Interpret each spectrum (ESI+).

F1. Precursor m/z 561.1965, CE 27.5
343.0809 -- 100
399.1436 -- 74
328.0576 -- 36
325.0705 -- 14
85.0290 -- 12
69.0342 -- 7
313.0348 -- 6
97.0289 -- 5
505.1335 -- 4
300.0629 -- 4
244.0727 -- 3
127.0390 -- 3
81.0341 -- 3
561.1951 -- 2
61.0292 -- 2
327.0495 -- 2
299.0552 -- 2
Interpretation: The ion is C28H33O12+. Confidence 1.00.
Peak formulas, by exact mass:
69.0342 C4H5O+
85.0290 C4H5O2+
97.0289 C5H5O2+
313.0348 C16H9O7+
325.0705 C18H13O6+
328.0576 C17H12O7+•
343.0809 C18H15O7+
399.1436 C22H23O7+
505.1335 C24H25O12+ loss of C4H8
561.1951 precursor

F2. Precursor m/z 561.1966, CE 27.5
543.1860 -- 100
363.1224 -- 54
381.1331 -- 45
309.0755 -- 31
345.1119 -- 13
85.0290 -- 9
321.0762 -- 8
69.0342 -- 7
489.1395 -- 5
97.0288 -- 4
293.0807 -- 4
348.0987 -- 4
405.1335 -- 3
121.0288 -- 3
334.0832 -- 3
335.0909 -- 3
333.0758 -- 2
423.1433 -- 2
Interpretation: Likely formula C28H32O12 ([M+H]+, ion C28H33O12+). Confidence 0.98.
Peak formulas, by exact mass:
69.0342 C4H5O+
85.0290 C4H5O2+
97.0288 C5H5O2+
309.0755 C18H13O5+
321.0762 C19H13O5+
363.1224 C22H19O5+
381.1331 C22H21O6+
489.1395 C24H25O11+ loss of C4H8O
543.1860 C28H31O11+ loss of H2O

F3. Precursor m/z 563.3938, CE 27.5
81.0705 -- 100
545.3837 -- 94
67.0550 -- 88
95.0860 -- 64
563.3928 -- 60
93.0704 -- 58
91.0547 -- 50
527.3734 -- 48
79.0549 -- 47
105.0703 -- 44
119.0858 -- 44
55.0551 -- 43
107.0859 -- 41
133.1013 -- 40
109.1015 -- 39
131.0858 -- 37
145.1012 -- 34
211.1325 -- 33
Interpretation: The ion is C33H55O7+. Confidence 0.96.
Peak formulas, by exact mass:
55.0551 C4H7+
67.0550 C5H7+
79.0549 C6H7+
81.0705 C6H9+
91.0547 C7H7+
93.0704 C7H9+
95.0860 C7H11+
105.0703 C8H9+
107.0859 C8H11+
109.1015 C8H13+
119.0858 C9H11+
131.0858 C10H11+
133.1013 C10H13+
145.1012 C11H13+
211.1325 C12H19O3+
527.3734 C33H51O5+ loss of 2 H2O
545.3837 C33H53O6+ loss of H2O
563.3928 precursor

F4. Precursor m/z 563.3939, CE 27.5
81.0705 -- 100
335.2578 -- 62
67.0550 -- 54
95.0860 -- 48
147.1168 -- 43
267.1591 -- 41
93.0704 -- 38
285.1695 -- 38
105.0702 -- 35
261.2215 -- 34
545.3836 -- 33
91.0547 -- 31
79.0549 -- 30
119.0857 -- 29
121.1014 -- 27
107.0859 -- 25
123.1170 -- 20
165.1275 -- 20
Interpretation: The ion is C33H55O7+. Confidence 0.98.
Peak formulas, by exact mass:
67.0550 C5H7+
79.0549 C6H7+
81.0705 C6H9+
91.0547 C7H7+
93.0704 C7H9+
95.0860 C7H11+
105.0702 C8H9+
107.0859 C8H11+
119.0857 C9H11+
121.1014 C9H13+
123.1170 C9H15+
147.1168 C11H15+
165.1275 C11H17O+
261.2215 C18H29O+
267.1591 C15H23O4+
285.1695 C15H25O5+
335.2578 C21H35O3+
545.3836 C33H53O6+ loss of H2O

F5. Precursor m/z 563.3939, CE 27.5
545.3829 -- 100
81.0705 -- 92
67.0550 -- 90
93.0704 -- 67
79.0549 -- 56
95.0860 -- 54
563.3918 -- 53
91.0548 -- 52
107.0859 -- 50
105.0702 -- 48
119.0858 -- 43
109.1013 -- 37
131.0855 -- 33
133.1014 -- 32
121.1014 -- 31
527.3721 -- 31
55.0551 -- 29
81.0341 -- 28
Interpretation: The ion is C33H55O7+. Confidence 0.96.
Peak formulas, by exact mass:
55.0551 C4H7+
67.0550 C5H7+
79.0549 C6H7+
81.0341 C5H5O+
81.0705 C6H9+
91.0548 C7H7+
93.0704 C7H9+
95.0860 C7H11+
105.0702 C8H9+
107.0859 C8H11+
109.1013 C8H13+
119.0858 C9H11+
121.1014 C9H13+
131.0855 C10H11+
133.1014 C10H13+
527.3721 C33H51O5+ loss of 2 H2O
545.3829 C33H53O6+ loss of H2O
563.3918 precursor

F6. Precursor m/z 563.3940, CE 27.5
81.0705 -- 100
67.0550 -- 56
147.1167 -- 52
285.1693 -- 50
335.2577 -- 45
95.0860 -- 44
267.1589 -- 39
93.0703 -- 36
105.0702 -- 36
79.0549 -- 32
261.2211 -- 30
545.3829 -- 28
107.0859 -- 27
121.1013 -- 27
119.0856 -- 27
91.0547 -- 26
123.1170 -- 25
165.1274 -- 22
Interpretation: The ion is C33H55O7+. Confidence 0.98.
Peak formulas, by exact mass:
67.0550 C5H7+
79.0549 C6H7+
81.0705 C6H9+
91.0547 C7H7+
93.0703 C7H9+
95.0860 C7H11+
105.0702 C8H9+
107.0859 C8H11+
119.0856 C9H11+
121.1013 C9H13+
123.1170 C9H15+
147.1167 C11H15+
165.1274 C11H17O+
261.2211 C18H29O+
267.1589 C15H23O4+
285.1693 C15H25O5+
335.2577 C21H35O3+
545.3829 C33H53O6+ loss of H2O

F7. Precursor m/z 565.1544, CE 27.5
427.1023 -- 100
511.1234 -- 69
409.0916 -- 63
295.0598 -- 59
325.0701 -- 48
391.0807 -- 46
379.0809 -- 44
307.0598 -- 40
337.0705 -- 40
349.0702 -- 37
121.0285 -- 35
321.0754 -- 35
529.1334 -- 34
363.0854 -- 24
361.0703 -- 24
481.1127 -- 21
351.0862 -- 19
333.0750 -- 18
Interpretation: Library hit: Isoschaftoside; C26H28O14; [M+H]+; O=c1cc(-c2ccc(O)cc2)oc2c(C3OC(CO)C(O)C(O)C3O)c(O)c(C3OCC(O)C(O)C3O)c(O)c12. The isomer Schaftoside (O=c1cc(-c2ccc(O)cc2)oc2c(C3OCC(O)C(O)C3O)c(O)c(C3OC(CO)C(O)C(O)C3O)c(O)c12) fits about as well. (Phenylpropanoids and polyketides / Flavonoids).
Peak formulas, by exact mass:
121.0285 C7H5O2+
295.0598 C17H11O5+
307.0598 C18H11O5+
321.0754 C19H13O5+
325.0701 C18H13O6+
337.0705 C19H13O6+
351.0862 C20H15O6+
427.1023 C22H19O9+
481.1127 C25H21O10+ loss of CH8O4
511.1234 C26H23O11+ loss of 3 H2O
529.1334 C26H25O12+ loss of 2 H2O

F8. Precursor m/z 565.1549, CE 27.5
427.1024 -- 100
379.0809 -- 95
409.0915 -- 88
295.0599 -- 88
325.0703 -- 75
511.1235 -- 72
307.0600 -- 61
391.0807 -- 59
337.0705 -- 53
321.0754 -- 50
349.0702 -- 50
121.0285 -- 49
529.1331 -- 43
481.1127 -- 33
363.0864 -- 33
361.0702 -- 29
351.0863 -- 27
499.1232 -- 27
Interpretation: Isoschaftoside, C26H28O14, [M+H]+, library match (level 2). SMILES O=c1cc(-c2ccc(O)cc2)oc2c(C3OC(CO)C(O)C(O)C3O)c(O)c(C3OCC(O)C(O)C3O)c(O)c12 Ambiguous: Schaftoside (O=c1cc(-c2ccc(O)cc2)oc2c(C3OCC(O)C(O)C3O)c(O)c(C3OC(CO)C(O)C(O)C3O)c(O)c12) fits too. Class: Phenylpropanoids and polyketides > Flavonoids.
Peak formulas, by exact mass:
121.0285 C7H5O2+
295.0599 C17H11O5+
307.0600 C18H11O5+
321.0754 C19H13O5+
325.0703 C18H13O6+
337.0705 C19H13O6+
351.0863 C20H15O6+
427.1024 C22H19O9+
481.1127 C25H21O10+ loss of CH8O4
499.1232 C25H23O11+ loss of CH6O3
511.1235 C26H23O11+ loss of 3 H2O
529.1331 C26H25O12+ loss of 2 H2O

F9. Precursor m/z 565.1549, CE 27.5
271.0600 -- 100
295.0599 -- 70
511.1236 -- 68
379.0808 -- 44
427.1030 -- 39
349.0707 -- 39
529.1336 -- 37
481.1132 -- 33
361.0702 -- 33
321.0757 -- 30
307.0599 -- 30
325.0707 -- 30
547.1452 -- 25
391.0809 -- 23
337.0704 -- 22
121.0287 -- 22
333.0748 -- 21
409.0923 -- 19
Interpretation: [M+H]+ of C26H28O14: Isoschaftoside, O=c1cc(-c2ccc(O)cc2)oc2c(C3OC(CO)C(O)C(O)C3O)c(O)c(C3OCC(O)C(O)C3O)c(O)c12, or an isomer much like it. Likely class: Flavonoids. Confidence 0.92.
Peak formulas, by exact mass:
121.0287 C7H5O2+
271.0600 C15H11O5+
295.0599 C17H11O5+
307.0599 C18H11O5+
321.0757 C19H13O5+
325.0707 C18H13O6+
337.0704 C19H13O6+
427.1030 C22H19O9+
481.1132 C25H21O10+ loss of CH8O4
511.1236 C26H23O11+ loss of 3 H2O
529.1336 C26H25O12+ loss of 2 H2O
547.1452 C26H27O13+ loss of H2O
Possible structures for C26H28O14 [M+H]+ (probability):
Isoschaftoside, O=c1cc(-c2ccc(O)cc2)oc2c(C3OC(CO)C(O)C(O)C3O)c(O)c(C3OCC(O)C(O)C3O)c(O)c12 (18%)
Schaftoside, O=c1cc(-c2ccc(O)cc2)oc2c(C3OCC(O)C(O)C3O)c(O)c(C3OC(CO)C(O)C(O)C3O)c(O)c12 (15%)
something else (67%)

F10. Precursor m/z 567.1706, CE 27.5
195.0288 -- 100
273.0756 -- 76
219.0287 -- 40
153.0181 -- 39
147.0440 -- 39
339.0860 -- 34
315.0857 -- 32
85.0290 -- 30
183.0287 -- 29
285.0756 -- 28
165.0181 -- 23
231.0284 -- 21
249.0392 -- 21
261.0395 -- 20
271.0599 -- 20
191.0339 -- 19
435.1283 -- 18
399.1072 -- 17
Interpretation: The ion is C26H31O14+. Likely class: Flavonoids. Confidence 1.00.
Peak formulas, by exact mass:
85.0290 C4H5O2+
147.0440 C9H7O2+
153.0181 C7H5O4+
165.0181 C8H5O4+
183.0287 C8H7O5+
191.0339 C10H7O4+
195.0288 C9H7O5+
219.0287 C11H7O5+
231.0284 C12H7O5+
249.0392 C12H9O6+
261.0395 C13H9O6+
271.0599 C15H11O5+
273.0756 C15H13O5+
285.0756 C16H13O5+
315.0857 C17H15O6+
339.0860 C19H15O6+
399.1072 C21H19O8+
435.1283 C21H23O10+

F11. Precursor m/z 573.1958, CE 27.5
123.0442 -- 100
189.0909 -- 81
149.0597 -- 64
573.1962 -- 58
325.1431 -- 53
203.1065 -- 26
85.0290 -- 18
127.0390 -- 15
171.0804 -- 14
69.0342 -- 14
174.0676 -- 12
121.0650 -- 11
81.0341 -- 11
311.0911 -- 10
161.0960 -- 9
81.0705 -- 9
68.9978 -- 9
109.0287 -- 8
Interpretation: Likely formula C29H32O12 ([M+H]+, ion C29H33O12+). Likely class: Isoflavonoids. Confidence 0.85.
Peak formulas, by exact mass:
68.9978 C3HO2+
69.0342 C4H5O+
81.0341 C5H5O+
81.0705 C6H9+
85.0290 C4H5O2+
109.0287 C6H5O2+
121.0650 C8H9O+
123.0442 C7H7O2+
127.0390 C6H7O3+
149.0597 C9H9O2+
161.0960 C11H13O+
171.0804 C12H11O+
174.0676 C11H10O2+•
189.0909 C12H13O2+
203.1065 C13H15O2+
311.0911 C18H15O5+
325.1431 C20H21O4+
573.1962 precursor

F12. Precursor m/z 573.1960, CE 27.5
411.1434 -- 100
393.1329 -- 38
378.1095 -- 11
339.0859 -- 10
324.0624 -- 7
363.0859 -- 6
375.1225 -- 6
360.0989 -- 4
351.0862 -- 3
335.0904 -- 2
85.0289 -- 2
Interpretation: Likely formula C29H32O12 ([M+H]+, ion C29H33O12+). Confidence 0.93.
Peak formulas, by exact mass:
339.0859 C19H15O6+
363.0859 C21H15O6+
375.1225 C23H19O5+
378.1095 C22H18O6+•
393.1329 C23H21O6+
411.1434 C23H23O7+

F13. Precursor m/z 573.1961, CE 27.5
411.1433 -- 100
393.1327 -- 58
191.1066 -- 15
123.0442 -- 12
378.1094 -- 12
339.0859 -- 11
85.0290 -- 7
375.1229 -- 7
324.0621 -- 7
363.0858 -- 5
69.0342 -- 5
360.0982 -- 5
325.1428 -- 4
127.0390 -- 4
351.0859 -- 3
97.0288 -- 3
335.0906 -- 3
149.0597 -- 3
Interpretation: Likely formula C29H32O12 ([M+H]+, ion C29H33O12+). Confidence 0.92.
Peak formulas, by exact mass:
69.0342 C4H5O+
85.0290 C4H5O2+
123.0442 C7H7O2+
191.1066 C12H15O2+
325.1428 C20H21O4+
339.0859 C19H15O6+
363.0858 C21H15O6+
375.1229 C23H19O5+
378.1094 C22H18O6+•
393.1327 C23H21O6+
411.1433 C23H23O7+

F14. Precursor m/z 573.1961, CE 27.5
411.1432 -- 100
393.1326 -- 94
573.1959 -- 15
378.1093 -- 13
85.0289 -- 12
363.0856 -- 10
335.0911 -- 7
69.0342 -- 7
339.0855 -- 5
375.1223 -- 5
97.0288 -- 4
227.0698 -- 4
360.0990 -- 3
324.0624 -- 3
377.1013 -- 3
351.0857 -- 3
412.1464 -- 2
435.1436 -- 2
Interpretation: Likely formula C29H32O12 ([M+H]+, ion C29H33O12+). Confidence 0.92.
Peak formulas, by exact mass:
69.0342 C4H5O+
85.0289 C4H5O2+
335.0911 C20H15O5+
339.0855 C19H15O6+
363.0856 C21H15O6+
375.1223 C23H19O5+
378.1093 C22H18O6+•
393.1326 C23H21O6+
411.1432 C23H23O7+
573.1959 precursor

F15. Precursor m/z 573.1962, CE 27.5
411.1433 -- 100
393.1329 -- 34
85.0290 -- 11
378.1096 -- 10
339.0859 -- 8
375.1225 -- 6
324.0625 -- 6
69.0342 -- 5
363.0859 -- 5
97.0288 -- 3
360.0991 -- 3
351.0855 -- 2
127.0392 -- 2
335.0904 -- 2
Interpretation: Likely formula C29H32O12 ([M+H]+, ion C29H33O12+). Confidence 0.93.
Peak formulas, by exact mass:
69.0342 C4H5O+
85.0290 C4H5O2+
339.0859 C19H15O6+
363.0859 C21H15O6+
375.1225 C23H19O5+
378.1096 C22H18O6+•
393.1329 C23H21O6+
411.1433 C23H23O7+

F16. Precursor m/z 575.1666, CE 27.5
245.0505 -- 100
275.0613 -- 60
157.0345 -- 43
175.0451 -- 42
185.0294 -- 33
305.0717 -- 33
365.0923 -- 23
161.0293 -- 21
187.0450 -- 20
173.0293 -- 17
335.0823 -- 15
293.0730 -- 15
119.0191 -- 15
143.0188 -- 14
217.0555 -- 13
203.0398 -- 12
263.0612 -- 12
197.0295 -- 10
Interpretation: No confident match or formula.

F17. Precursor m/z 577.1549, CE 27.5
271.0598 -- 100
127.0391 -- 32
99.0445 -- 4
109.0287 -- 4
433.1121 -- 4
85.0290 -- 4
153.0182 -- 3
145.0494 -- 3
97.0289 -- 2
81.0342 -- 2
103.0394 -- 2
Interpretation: Likely formula C27H28O14 ([M+H]+, ion C27H29O14+). Likely class: Flavonoids. Confidence 0.96.
Peak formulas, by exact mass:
127.0391 C6H7O3+
271.0598 C15H11O5+
Possible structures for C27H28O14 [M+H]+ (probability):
Chamaemeloside, CC(O)(CC(=O)O)CC(=O)OCC1OC(Oc2cc(O)c3c(=O)cc(-c4ccc(O)cc4)oc3c2)C(O)C(O)C1O (46%)
something else (54%)

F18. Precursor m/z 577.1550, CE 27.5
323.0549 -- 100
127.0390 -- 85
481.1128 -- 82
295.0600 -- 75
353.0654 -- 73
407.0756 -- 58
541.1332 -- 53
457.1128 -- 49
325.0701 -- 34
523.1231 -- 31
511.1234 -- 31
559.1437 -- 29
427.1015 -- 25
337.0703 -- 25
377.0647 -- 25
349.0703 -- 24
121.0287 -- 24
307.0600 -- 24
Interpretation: The ion is C27H29O14+. Confidence 1.00.
Peak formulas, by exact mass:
121.0287 C7H5O2+
127.0390 C6H7O3+
295.0600 C17H11O5+
307.0600 C18H11O5+
323.0549 C18H11O6+
325.0701 C18H13O6+
337.0703 C19H13O6+
349.0703 C20H13O6+
353.0654 C19H13O7+
427.1015 C22H19O9+
457.1128 C23H21O10+
481.1128 C25H21O10+ loss of C2H8O4
511.1234 C26H23O11+ loss of CH6O3
523.1231 C27H23O11+ loss of 3 H2O
541.1332 C27H25O12+ loss of 2 H2O
559.1437 C27H27O13+ loss of H2O
Possible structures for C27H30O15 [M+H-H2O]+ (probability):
Vicenin 2, O=c1cc(-c2ccc(O)cc2)oc2c(C3OC(CO)C(O)C(O)C3O)c(O)c(C3OC(CO)C(O)C(O)C3O)c(O)c12 (20%)
O=c1c(-c2ccc(O)cc2)coc2c(C3OC(CO)C(O)C(O)C3O)c(O)c(C3OC(CO)C(O)C(O)C3O)c(O)c12 (6%)
something else (74%)

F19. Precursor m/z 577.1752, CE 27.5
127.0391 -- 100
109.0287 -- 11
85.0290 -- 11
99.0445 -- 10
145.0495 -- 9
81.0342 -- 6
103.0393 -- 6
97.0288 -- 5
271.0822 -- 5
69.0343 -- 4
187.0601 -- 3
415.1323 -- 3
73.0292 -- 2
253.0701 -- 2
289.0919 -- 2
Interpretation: The ion is C24H33O16+. Likely class: Saccharolipids. Confidence 0.96.
Peak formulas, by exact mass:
69.0343 C4H5O+
81.0342 C5H5O+
85.0290 C4H5O2+
97.0288 C5H5O2+
99.0445 C5H7O2+
103.0393 C4H7O3+
109.0287 C6H5O2+
127.0391 C6H7O3+
145.0495 C6H9O4+
271.0822 C12H15O7+

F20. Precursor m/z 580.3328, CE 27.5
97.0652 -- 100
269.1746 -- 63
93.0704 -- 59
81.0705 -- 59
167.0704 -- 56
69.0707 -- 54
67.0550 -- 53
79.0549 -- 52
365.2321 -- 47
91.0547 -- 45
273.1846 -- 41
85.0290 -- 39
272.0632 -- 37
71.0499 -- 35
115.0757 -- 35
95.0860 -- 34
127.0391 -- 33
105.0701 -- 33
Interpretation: Likely formula C27H46O12 ([M+NH4]+, ion C27H50NO12+). Confidence 0.95.
Peak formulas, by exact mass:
67.0550 C5H7+
69.0707 C5H9+
71.0499 C4H7O+
79.0549 C6H7+
81.0705 C6H9+
85.0290 C4H5O2+
91.0547 C7H7+
93.0704 C7H9+
95.0860 C7H11+
97.0652 C6H9O+
105.0701 C8H9+
115.0757 C6H11O2+
127.0391 C6H7O3+
167.0704 C9H11O3+
269.1746 C15H25O4+
273.1846 C18H25O2+

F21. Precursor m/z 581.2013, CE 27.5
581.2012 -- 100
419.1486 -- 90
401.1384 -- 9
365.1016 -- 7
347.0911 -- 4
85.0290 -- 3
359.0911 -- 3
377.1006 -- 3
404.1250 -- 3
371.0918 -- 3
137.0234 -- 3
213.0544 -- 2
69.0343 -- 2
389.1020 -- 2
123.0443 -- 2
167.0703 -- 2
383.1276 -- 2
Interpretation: Likely formula C31H32O11 ([M+H]+, ion C31H33O11+). Confidence 0.91.
Peak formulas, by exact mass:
347.0911 C21H15O5+
365.1016 C21H17O6+
401.1384 C25H21O5+
419.1486 C25H23O6+
581.2012 precursor

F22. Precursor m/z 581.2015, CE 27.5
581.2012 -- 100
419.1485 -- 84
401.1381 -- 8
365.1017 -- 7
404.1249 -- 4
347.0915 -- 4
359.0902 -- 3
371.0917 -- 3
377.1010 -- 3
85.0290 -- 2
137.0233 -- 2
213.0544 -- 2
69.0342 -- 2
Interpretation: Likely formula C31H32O11 ([M+H]+, ion C31H33O11+). Confidence 0.91.
Peak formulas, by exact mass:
347.0915 C21H15O5+
365.1017 C21H17O6+
401.1381 C25H21O5+
419.1485 C25H23O6+
581.2012 precursor

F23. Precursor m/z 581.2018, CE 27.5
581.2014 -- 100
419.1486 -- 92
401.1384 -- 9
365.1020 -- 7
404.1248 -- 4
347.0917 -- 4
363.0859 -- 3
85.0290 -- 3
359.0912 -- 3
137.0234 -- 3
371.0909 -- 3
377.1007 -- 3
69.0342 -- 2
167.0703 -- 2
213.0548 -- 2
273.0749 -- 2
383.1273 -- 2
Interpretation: Likely formula C31H32O11 ([M+H]+, ion C31H33O11+). Confidence 0.91.
Peak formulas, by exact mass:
347.0917 C21H15O5+
365.1020 C21H17O6+
401.1384 C25H21O5+
419.1486 C25H23O6+
581.2014 precursor

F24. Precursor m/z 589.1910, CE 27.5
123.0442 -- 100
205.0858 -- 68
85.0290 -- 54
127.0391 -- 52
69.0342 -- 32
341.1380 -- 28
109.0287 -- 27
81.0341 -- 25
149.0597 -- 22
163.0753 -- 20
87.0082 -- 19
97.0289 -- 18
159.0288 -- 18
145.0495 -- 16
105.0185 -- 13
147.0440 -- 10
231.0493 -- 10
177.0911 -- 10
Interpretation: Likely formula C29H32O13 ([M+H]+, ion C29H33O13+). Confidence 0.94.
Peak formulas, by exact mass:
69.0342 C4H5O+
81.0341 C5H5O+
85.0290 C4H5O2+
87.0082 C3H3O3+
97.0289 C5H5O2+
105.0185 C3H5O4+
109.0287 C6H5O2+
123.0442 C7H7O2+
127.0391 C6H7O3+
145.0495 C6H9O4+
147.0440 C9H7O2+
149.0597 C9H9O2+
159.0288 C6H7O5+
163.0753 C10H11O2+
177.0911 C11H13O2+
205.0858 C12H13O3+
231.0493 C9H11O7+
341.1380 C20H21O5+

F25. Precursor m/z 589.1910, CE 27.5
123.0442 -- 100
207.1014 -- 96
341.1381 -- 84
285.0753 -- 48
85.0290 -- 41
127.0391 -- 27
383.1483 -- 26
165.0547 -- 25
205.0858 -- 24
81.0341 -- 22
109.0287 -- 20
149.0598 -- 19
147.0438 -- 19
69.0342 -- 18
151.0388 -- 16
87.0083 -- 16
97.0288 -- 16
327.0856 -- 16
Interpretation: Likely formula C29H32O13 ([M+H]+, ion C29H33O13+). Confidence 0.92.
Peak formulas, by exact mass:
69.0342 C4H5O+
81.0341 C5H5O+
85.0290 C4H5O2+
87.0083 C3H3O3+
97.0288 C5H5O2+
109.0287 C6H5O2+
123.0442 C7H7O2+
127.0391 C6H7O3+
147.0438 C9H7O2+
149.0598 C9H9O2+
151.0388 C8H7O3+
165.0547 C9H9O3+
205.0858 C12H13O3+
207.1014 C12H15O3+
285.0753 C16H13O5+
327.0856 C18H15O6+
341.1381 C20H21O5+
383.1483 C22H23O6+

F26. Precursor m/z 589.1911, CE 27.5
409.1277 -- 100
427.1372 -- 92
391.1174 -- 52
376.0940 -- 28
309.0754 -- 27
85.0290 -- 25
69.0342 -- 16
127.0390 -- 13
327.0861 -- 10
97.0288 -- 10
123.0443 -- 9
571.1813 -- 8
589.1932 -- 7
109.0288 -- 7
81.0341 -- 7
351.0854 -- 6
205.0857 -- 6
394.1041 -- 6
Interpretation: Likely formula C29H32O13 ([M+H]+, ion C29H33O13+). Confidence 0.91.
Peak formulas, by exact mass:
69.0342 C4H5O+
81.0341 C5H5O+
85.0290 C4H5O2+
97.0288 C5H5O2+
109.0288 C6H5O2+
123.0443 C7H7O2+
127.0390 C6H7O3+
205.0857 C12H13O3+
309.0754 C18H13O5+
327.0861 C18H15O6+
351.0854 C20H15O6+
376.0940 C22H16O6+•
391.1174 C23H19O6+
409.1277 C23H21O7+
571.1813 C29H31O12+ loss of H2O
589.1932 precursor

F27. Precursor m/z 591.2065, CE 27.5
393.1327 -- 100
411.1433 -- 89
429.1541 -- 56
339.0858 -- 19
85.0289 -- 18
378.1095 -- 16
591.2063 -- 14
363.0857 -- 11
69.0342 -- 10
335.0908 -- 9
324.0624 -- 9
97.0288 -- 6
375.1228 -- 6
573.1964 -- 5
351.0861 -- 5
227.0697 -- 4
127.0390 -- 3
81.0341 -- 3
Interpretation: Likely formula C29H34O13 ([M+H]+, ion C29H35O13+). Confidence 0.97.
Peak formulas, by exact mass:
69.0342 C4H5O+
85.0289 C4H5O2+
97.0288 C5H5O2+
335.0908 C20H15O5+
339.0858 C19H15O6+
351.0861 C20H15O6+
378.1095 C22H18O6+•
393.1327 C23H21O6+
411.1433 C23H23O7+
429.1541 C23H25O8+
573.1964 C29H33O12+ loss of H2O
591.2063 precursor

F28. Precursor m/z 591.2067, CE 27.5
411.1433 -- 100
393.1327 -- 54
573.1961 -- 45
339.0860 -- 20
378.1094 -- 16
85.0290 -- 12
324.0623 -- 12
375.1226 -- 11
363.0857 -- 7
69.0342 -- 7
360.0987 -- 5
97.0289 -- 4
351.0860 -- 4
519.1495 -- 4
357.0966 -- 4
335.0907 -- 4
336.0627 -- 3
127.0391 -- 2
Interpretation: Likely formula C29H34O13 ([M+H]+, ion C29H35O13+). Confidence 0.95.
Peak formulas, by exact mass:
69.0342 C4H5O+
85.0290 C4H5O2+
97.0289 C5H5O2+
324.0623 C18H12O6+•
339.0860 C19H15O6+
351.0860 C20H15O6+
378.1094 C22H18O6+•
393.1327 C23H21O6+
411.1433 C23H23O7+
573.1961 C29H33O12+ loss of H2O

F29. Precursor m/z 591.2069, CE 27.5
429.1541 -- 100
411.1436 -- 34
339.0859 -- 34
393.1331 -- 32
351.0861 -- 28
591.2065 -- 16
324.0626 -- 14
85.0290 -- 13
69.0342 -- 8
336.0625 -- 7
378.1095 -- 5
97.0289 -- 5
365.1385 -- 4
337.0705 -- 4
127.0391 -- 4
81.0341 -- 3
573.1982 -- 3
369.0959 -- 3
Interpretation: The ion is C29H35O13+. Confidence 1.00.
Peak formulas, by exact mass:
69.0342 C4H5O+
85.0290 C4H5O2+
97.0289 C5H5O2+
324.0626 C18H12O6+•
337.0705 C19H13O6+
339.0859 C19H15O6+
351.0861 C20H15O6+
365.1385 C22H21O5+
393.1331 C23H21O6+
411.1436 C23H23O7+
429.1541 C23H25O8+
591.2065 precursor

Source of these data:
Species named by the depositors: Ormosia hosiei
MS platform: Q Exactive
Title: Reference metabolome of Ormosia hosiei, several tissues, redundant spectra removed
